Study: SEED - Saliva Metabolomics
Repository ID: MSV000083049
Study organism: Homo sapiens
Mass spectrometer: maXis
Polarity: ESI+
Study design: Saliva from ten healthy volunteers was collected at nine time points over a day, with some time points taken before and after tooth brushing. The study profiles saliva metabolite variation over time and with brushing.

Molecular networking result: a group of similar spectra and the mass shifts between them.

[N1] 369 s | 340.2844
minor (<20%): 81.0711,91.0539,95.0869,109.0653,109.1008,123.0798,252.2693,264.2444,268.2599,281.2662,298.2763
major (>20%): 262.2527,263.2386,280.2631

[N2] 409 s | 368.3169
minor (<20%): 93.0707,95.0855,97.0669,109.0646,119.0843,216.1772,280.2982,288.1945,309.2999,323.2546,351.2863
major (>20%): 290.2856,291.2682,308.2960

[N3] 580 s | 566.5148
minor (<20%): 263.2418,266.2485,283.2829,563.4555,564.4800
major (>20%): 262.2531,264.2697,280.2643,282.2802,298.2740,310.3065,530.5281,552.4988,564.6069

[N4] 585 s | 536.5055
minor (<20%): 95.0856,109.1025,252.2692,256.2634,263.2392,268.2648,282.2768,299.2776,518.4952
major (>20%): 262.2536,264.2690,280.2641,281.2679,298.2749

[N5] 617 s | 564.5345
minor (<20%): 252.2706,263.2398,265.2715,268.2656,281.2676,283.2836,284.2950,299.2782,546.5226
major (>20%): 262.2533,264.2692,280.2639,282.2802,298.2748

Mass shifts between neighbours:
N5 vs N4: delta m/z 28.0290, +C2H4
N3 vs N5: delta m/z 1.9803, +O -CH2
N4 vs N1: delta m/z 196.2211, +C14H28
N2 vs N1: delta m/z 28.0325, +C2H4

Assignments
N5: Lipid: Cer 36:2;O2 (C36H69NO3, [M+H]+).
N4: C34H66NO3+; most likely C34H65NO3 as [M+H]+. No structure assigned.
N3: Composition C35H68NO4+; not identified further.
N1: Composition C20H38NO3+; not identified further.
N2: Composition C22H42NO3+; not identified further.
